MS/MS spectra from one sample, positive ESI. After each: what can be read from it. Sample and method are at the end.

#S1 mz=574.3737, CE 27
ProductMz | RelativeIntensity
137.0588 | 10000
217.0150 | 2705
Ion C30H56NO7S+, likely [M+NH4]+ of C30H52O7S; structure open. Confidence 0.97. Retention time: 9.0 min.
Chance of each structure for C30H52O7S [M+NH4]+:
CCCCCCCCCCCCCCCCCCCCCC(=O)OCCc1ccc(O)c(OS(=O)(=O)O)c1 (in silico): 0.12
CCCCCCCCCCCCCCCCCCCCCC(=O)OCCc1ccc(OS(=O)(=O)O)c(O)c1 (in silico): 0.06
none of these: 0.82
Peak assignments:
137.0588 = C8H9O2+
217.0150 = C8H9O5S+

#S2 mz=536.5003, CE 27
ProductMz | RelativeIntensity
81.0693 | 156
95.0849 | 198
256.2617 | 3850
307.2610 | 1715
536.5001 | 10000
Ion formula C34H66NO3+; adduct and structure open. Class: Fatty Acyls. Confidence 0.97. Retention time: 9.1 min.
Chance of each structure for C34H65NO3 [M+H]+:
CCCCCC=CCC=CCCCCCCCC(=O)OCCN(CCO)CCCCCCCCCCCC (in silico): 0.16
none of these: 0.84
Peak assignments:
81.0693 = C6H9+
95.0849 = C7H11+
256.2617 = C16H34NO+
307.2610 = C20H35O2+
536.5001 = C34H66NO3+ precursor

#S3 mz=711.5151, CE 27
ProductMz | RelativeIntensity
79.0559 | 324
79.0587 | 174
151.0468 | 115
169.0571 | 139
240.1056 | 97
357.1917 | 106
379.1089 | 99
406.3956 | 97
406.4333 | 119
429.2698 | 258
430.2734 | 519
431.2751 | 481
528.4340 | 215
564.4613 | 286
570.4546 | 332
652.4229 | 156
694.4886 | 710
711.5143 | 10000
No annotation. Retention time: 9.0 min.

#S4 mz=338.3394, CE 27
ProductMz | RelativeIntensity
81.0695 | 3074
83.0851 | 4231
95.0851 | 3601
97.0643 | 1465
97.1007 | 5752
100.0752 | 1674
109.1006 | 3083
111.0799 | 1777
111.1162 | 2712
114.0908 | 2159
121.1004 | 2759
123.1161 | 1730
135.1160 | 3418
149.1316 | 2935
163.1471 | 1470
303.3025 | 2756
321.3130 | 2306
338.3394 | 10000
Ion formula C22H44NO+; adduct and structure open. Class: Fatty Acyls. Confidence 1.00. Retention time: 9.1 min.
Peak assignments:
81.0695 = C6H9+
83.0851 = C6H11+
95.0851 = C7H11+
97.0643 = C6H9O+
97.1007 = C7H13+
100.0752 = C5H10NO+
109.1006 = C8H13+
111.0799 = C7H11O+
111.1162 = C8H15+
114.0908 = C6H12NO+
121.1004 = C9H13+
123.1161 = C9H15+
135.1160 = C10H15+
149.1316 = C11H17+
163.1471 = C12H19+
303.3025 = C22H39+ loss of H2O + NH3
321.3130 = C22H41O+ loss of NH3
338.3394 = C22H44NO+ precursor

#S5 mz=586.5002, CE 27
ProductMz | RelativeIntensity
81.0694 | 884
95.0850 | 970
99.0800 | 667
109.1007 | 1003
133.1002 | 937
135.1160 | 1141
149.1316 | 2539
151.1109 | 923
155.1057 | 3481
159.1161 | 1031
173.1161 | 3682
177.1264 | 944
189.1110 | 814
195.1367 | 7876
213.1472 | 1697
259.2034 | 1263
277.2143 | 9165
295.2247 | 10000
Ion C34H68NO6+, likely [M+NH4]+ of C34H64O6; structure open. Class: Fatty Acyls. Confidence 0.92. Retention time: 9.3 min.
Peak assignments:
81.0694 = C6H9+
95.0850 = C7H11+
99.0800 = C6H11O+
109.1007 = C8H13+
133.1002 = C10H13+
135.1160 = C10H15+
149.1316 = C11H17+
151.1109 = C10H15O+
155.1057 = C9H15O2+
159.1161 = C12H15+
173.1161 = C9H17O3+
177.1264 = C12H17O+
189.1110 = C9H17O4+
195.1367 = C12H19O2+
213.1472 = C12H21O3+
259.2034 = C18H27O+
277.2143 = C18H29O2+
295.2247 = C18H31O3+

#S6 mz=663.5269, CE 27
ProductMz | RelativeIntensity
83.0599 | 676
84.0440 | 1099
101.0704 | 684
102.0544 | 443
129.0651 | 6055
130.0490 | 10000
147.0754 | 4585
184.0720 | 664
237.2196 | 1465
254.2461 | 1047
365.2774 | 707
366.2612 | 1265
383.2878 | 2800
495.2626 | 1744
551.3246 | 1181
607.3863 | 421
Ion C39H71N2O6+, likely [M+H]+ of C39H70N2O6; structure open. Class: Carboxylic acids and derivatives. Confidence 0.94. Retention time: 9.4 min.
Chance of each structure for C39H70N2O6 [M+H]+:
CCCCCC=CCC=CCCCCCCCC(=O)OC(CCCCCCCC)CCCCCCC(=O)NC(CCC(N)=O)C(=O)O (in silico): 0.21
none of these: 0.79
Peak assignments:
83.0599 = C4H7N2+
84.0440 = C4H6NO+
101.0704 = C4H9N2O+
102.0544 = C4H8NO2+
129.0651 = C5H9N2O2+
130.0490 = C5H8NO3+
147.0754 = C5H11N2O3+
237.2196 = C16H29O+
254.2461 = C16H32NO+
365.2774 = C21H37N2O3+
366.2612 = C21H36NO4+
383.2878 = C21H39N2O4+

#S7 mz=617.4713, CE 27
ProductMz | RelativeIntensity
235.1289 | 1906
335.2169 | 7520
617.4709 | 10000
Ion C36H66NaO6+, likely [M+Na]+ of C36H66O6; structure open. Class: Fatty Acyls. Confidence 0.90. Retention time: 9.1 min.
Peak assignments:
235.1289 = C12H20NaO3+
335.2169 = C18H32NaO4+
617.4709 = C36H66NaO6+ precursor

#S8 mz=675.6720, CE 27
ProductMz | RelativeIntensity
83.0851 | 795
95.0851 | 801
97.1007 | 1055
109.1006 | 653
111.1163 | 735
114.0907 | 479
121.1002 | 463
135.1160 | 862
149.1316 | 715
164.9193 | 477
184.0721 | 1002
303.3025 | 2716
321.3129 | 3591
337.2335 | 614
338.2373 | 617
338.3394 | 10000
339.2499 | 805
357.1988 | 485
Ion formula C44H87N2O2+; adduct and structure open. Class: Fatty Acyls. Confidence 0.99. Retention time: 8.9 min.
Peak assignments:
83.0851 = C6H11+
95.0851 = C7H11+
97.1007 = C7H13+
109.1006 = C8H13+
111.1163 = C8H15+
114.0907 = C6H12NO+
121.1002 = C9H13+
135.1160 = C10H15+
149.1316 = C11H17+
303.3025 = C22H39+
321.3129 = C22H41O+
338.3394 = C22H44NO+

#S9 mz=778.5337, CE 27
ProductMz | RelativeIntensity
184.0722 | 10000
Ion C44H77NO8P+, likely [M+H]+ of C44H76NO8P; structure open. Class: Glycerophospholipids. Confidence 0.97. Retention time: 9.2 min.
Peak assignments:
184.0722 = C5H15NO4P+

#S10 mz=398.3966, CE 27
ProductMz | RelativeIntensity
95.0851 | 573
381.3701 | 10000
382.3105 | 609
Ion formula C25H52NO2+; adduct and structure open. Confidence 1.00. Retention time: 9.1 min.
Chance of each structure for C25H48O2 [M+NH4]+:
CCC(=O)CCCCCCCCCCCCCCCCCCCCC(C)=O (in silico): 0.07
4,6-Pentacosanedione, CCCCCCCCCCCCCCCCCCCC(=O)CC(=O)CCC: 0.06
6,8-Pentacosanedione, CCCCCCCCCCCCCCCCCC(=O)CC(=O)CCCCC: 0.05
none of these: 0.82
Peak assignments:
95.0851 = C7H11+
381.3701 = C25H49O2+ loss of NH3

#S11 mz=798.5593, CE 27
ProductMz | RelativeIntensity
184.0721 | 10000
Lipid PC 36:4;O (C44H80NO9P, [M+H]+); chains and positions are not fixed. Confidence 0.98. Retention time: 9.3 min.
Peak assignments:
184.0721 = C5H15NO4P+

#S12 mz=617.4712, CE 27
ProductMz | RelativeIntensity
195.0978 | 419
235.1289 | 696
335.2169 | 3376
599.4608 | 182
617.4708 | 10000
Ion C36H66NaO6+, likely [M+Na]+ of C36H66O6; structure open. Class: Fatty Acyls. Confidence 0.90. Retention time: 9.3 min.
Peak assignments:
195.0978 = C9H16NaO3+
235.1289 = C12H20NaO3+
335.2169 = C18H32NaO4+
599.4608 = C36H64NaO5+ loss of H2O
617.4708 = C36H66NaO6+ precursor

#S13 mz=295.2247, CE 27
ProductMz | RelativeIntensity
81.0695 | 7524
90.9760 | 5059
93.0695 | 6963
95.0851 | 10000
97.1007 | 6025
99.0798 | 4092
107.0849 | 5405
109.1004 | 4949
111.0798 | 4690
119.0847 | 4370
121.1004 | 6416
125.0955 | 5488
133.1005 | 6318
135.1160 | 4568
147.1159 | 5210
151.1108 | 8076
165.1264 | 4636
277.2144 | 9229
Ion formula probably C18H31O3+. Confidence 0.80. Retention time: 9.0 min.
Peak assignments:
81.0695 = C6H9+
93.0695 = C7H9+
95.0851 = C7H11+
97.1007 = C7H13+
99.0798 = C6H11O+
107.0849 = C8H11+
109.1004 = C8H13+
111.0798 = C7H11O+
119.0847 = C9H11+
121.1004 = C9H13+
125.0955 = C8H13O+
133.1005 = C10H13+
135.1160 = C10H15+
147.1159 = C11H15+
151.1108 = C10H15O+
165.1264 = C11H17O+
277.2144 = C18H29O2+ loss of H2O

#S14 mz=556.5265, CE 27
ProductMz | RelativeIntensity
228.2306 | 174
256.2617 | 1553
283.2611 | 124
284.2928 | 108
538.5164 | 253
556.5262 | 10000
Ion formula C34H70NO4+; adduct and structure open. Confidence 0.97. Retention time: 9.1 min.
Peak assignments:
228.2306 = C14H30NO+
256.2617 = C16H34NO+
283.2611 = C18H35O2+
284.2928 = C18H38NO+
538.5164 = C34H68NO3+ loss of H2O
556.5262 = C34H70NO4+ precursor

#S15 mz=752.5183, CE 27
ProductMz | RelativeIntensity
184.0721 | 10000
Lipid PC 34:5 (C42H74NO8P, [M+H]+); chains and positions are not fixed. Confidence 0.99. Retention time: 9.2 min.
Peak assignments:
184.0721 = C5H15NO4P+

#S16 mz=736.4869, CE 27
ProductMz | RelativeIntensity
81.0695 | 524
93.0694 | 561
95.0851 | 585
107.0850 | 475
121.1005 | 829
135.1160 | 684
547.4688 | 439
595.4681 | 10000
phosphatidylethanolamine; PE 36:6; C41H70NO8P; [M+H]+. Retention time: 9.3 min.
Peak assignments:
81.0695 = C6H9+
93.0694 = C7H9+
95.0851 = C7H11+
107.0850 = C8H11+
121.1005 = C9H13+
135.1160 = C10H15+
547.4688 = C35H63O4+
595.4681 = C39H63O4+

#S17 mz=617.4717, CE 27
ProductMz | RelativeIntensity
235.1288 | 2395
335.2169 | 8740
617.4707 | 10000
Ion C36H66NaO6+, likely [M+Na]+ of C36H66O6; structure open. Class: Fatty Acyls. Confidence 0.90. Retention time: 9.0 min.
Peak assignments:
235.1288 = C12H20NaO3+
335.2169 = C18H32NaO4+
617.4707 = C36H66NaO6+ precursor

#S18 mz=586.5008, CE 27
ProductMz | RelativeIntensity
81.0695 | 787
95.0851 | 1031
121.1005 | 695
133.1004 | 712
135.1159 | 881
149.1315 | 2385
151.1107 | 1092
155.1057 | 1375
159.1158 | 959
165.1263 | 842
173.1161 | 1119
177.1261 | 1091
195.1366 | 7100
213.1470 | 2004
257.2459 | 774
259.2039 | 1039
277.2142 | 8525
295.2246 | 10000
Ion C34H68NO6+, likely [M+NH4]+ of C34H64O6; structure open. Class: Fatty Acyls. Confidence 0.92. Retention time: 9.1 min.
Peak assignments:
81.0695 = C6H9+
95.0851 = C7H11+
121.1005 = C9H13+
133.1004 = C10H13+
135.1159 = C10H15+
149.1315 = C11H17+
151.1107 = C10H15O+
155.1057 = C9H15O2+
159.1158 = C12H15+
165.1263 = C11H17O+
173.1161 = C9H17O3+
177.1261 = C12H17O+
195.1366 = C12H19O2+
213.1470 = C12H21O3+
257.2459 = C16H33O2+
259.2039 = C18H27O+
277.2142 = C18H29O2+
295.2246 = C18H31O3+

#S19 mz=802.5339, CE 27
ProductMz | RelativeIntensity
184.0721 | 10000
PC 38:8, C46H76NO8P, [M+H]+; phosphatidylcholine by its class-specific fragments. Sum composition; the individual chains are not resolved. Retention time: 9.3 min.
Peak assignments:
184.0721 = C5H15NO4P+

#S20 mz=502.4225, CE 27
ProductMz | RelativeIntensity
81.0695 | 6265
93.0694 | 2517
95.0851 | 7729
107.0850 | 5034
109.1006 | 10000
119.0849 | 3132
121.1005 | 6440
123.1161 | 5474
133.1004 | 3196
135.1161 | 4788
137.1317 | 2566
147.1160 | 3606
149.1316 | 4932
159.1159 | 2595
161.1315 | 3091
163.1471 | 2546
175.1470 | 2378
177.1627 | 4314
Ion C32H56NO3+, likely [M+NH4]+ of C32H52O3; structure open. Confidence 0.95. Retention time: 9.4 min.
Peak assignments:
81.0695 = C6H9+
93.0694 = C7H9+
95.0851 = C7H11+
107.0850 = C8H11+
109.1006 = C8H13+
119.0849 = C9H11+
121.1005 = C9H13+
123.1161 = C9H15+
133.1004 = C10H13+
135.1161 = C10H15+
137.1317 = C10H17+
147.1160 = C11H15+
149.1316 = C11H17+
159.1159 = C12H15+
161.1315 = C12H17+
163.1471 = C12H19+
175.1470 = C13H19+
177.1627 = C13H21+

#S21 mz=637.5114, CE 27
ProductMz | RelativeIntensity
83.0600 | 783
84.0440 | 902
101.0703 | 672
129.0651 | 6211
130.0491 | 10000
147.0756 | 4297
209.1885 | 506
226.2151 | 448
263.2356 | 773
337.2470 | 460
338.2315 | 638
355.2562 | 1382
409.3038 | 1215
Ion C37H69N2O6+, likely [M+H]+ of C37H68N2O6; structure open. Class: Carboxylic acids and derivatives. Confidence 0.97. Retention time: 9.3 min.
Chance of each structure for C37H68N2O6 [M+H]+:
CCCCCCCCC=CCCCCCCCC(=O)OC(CCCCCC)CCCCCCC(=O)NC(CCC(N)=O)C(=O)O (in silico): 0.05
CCCCCCCCC=CCCCCCCCC(=O)OC(CCCCCCCCCCC)CC(=O)NC(CCC(N)=O)C(=O)O (in silico): 0.04
CCCCCCC=CCCCCCCCC(=O)OC(CCCCCC)CCCCCCCCC(=O)NC(CCC(N)=O)C(=O)O (in silico): 0.03
CCCCC=CCCCCCCCC(=O)OC(CCCCCCCCC)CCCCCCCC(=O)NC(CCC(N)=O)C(=O)O (in silico): 0.03
none of these: 0.85
Peak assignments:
83.0600 = C4H7N2+
84.0440 = C4H6NO+
101.0703 = C4H9N2O+
129.0651 = C5H9N2O2+
130.0491 = C5H8NO3+
147.0756 = C5H11N2O3+
209.1885 = C14H25O+
226.2151 = C14H28NO+
263.2356 = C18H31O+
337.2470 = C19H33N2O3+
338.2315 = C19H32NO4+
355.2562 = C19H35N2O4+
409.3038 = C23H41N2O4+

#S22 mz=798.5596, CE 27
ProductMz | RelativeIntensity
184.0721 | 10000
Lipid PC 36:4;O (C44H80NO9P, [M+H]+); chains and positions are not fixed. Confidence 0.98. Retention time: 9.0 min.
Peak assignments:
184.0721 = C5H15NO4P+

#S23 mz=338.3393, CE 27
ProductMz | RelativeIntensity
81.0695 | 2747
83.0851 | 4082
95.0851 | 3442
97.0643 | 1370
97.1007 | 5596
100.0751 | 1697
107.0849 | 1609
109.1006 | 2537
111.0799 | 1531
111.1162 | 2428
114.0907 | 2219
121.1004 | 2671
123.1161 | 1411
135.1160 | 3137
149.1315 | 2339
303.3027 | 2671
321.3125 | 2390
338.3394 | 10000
Ion formula C22H44NO+; adduct and structure open. Class: Fatty Acyls. Confidence 1.00. Retention time: 9.2 min.
Peak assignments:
81.0695 = C6H9+
83.0851 = C6H11+
95.0851 = C7H11+
97.0643 = C6H9O+
97.1007 = C7H13+
100.0751 = C5H10NO+
107.0849 = C8H11+
109.1006 = C8H13+
111.0799 = C7H11O+
111.1162 = C8H15+
114.0907 = C6H12NO+
121.1004 = C9H13+
123.1161 = C9H15+
135.1160 = C10H15+
149.1315 = C11H17+
303.3027 = C22H39+ loss of H2O + NH3
321.3125 = C22H41O+ loss of NH3
338.3394 = C22H44NO+ precursor

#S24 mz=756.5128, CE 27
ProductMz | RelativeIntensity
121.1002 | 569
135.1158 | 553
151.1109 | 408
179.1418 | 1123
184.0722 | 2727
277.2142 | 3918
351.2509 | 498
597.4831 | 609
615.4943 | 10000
Ion formula C41H75NO9P+; adduct and structure open. Confidence 0.98. Retention time: 8.9 min.
Peak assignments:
121.1002 = C9H13+
135.1158 = C10H15+
151.1109 = C10H15O+
179.1418 = C12H19O+
184.0722 = C5H15NO4P+
277.2142 = C18H29O2+
351.2509 = C21H35O4+
615.4943 = C39H67O5+

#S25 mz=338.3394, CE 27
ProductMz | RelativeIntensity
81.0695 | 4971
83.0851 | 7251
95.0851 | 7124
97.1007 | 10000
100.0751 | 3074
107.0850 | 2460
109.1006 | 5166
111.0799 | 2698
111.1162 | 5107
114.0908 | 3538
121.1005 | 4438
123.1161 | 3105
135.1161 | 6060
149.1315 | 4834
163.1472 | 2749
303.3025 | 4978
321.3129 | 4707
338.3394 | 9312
Ion formula C22H44NO+; adduct and structure open. Class: Fatty Acyls. Possibly formed in the source. Confidence 1.00. Retention time: 9.0 min.
Peak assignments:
81.0695 = C6H9+
83.0851 = C6H11+
95.0851 = C7H11+
97.1007 = C7H13+
100.0751 = C5H10NO+
107.0850 = C8H11+
109.1006 = C8H13+
111.0799 = C7H11O+
111.1162 = C8H15+
114.0908 = C6H12NO+
121.1005 = C9H13+
123.1161 = C9H15+
135.1161 = C10H15+
149.1315 = C11H17+
163.1472 = C12H19+
303.3025 = C22H39+ loss of H2O + NH3
321.3129 = C22H41O+ loss of NH3
338.3394 = C22H44NO+ precursor

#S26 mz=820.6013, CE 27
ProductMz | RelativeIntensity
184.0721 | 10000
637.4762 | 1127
Unassigned. Retention time: 9.1 min.

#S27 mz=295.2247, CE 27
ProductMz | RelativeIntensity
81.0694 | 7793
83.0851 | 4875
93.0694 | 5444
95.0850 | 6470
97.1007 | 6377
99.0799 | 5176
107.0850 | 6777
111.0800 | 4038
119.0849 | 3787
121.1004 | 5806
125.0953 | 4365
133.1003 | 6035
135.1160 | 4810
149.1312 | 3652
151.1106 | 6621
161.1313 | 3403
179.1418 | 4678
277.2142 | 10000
Ion formula C18H31O3+; adduct and structure open. Class: Fatty Acyls. Confidence 1.00. Retention time: 8.9 min.
Peak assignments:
81.0694 = C6H9+
83.0851 = C6H11+
93.0694 = C7H9+
95.0850 = C7H11+
97.1007 = C7H13+
99.0799 = C6H11O+
107.0850 = C8H11+
111.0800 = C7H11O+
119.0849 = C9H11+
121.1004 = C9H13+
125.0953 = C8H13O+
133.1003 = C10H13+
135.1160 = C10H15+
149.1312 = C11H17+
151.1106 = C10H15O+
161.1313 = C12H17+
179.1418 = C12H19O+
277.2142 = C18H29O2+ loss of H2O

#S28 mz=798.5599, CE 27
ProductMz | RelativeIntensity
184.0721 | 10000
Lipid PC 36:4;O (C44H80NO9P, [M+H]+); chains and positions are not fixed. Confidence 0.98. Retention time: 9.1 min.
Peak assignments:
184.0721 = C5H15NO4P+

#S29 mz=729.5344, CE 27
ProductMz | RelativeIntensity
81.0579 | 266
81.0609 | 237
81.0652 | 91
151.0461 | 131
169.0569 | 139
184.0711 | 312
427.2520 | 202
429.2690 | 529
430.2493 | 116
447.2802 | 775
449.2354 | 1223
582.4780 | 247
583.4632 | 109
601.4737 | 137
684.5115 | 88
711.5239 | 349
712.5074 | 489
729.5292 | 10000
Ion C41H74N2NaO7+, likely [M+Na]+ of C41H74N2O7; structure open. Confidence 0.93. Retention time: 8.9 min.
Peak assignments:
151.0461 = C5H8N2NaO2+
169.0569 = C5H10N2NaO3+
184.0711 = C10H11NNaO+
429.2690 = C23H38N2NaO4+
449.2354 = C22H36NNaO7+•
684.5115 = C40H71NNaO6+ loss of CH3NO
711.5239 = C41H72N2NaO6+ loss of H2O
712.5074 = C41H71NNaO7+ loss of NH3
729.5292 = C41H74N2NaO7+ precursor

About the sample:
Species: Helicoverpa armigera
Instrument: Thermo Fusion Tribrid Orbitrap
Run details: medium: artificial diet; treatment: artificial diet (control); time: mid response (12-24 h); method: positive mode; material: whole larvae; chromatography: Reversed phase; ACQUITY UPLC HSS T3 (100 x 2.1mm,1.8um)
Project: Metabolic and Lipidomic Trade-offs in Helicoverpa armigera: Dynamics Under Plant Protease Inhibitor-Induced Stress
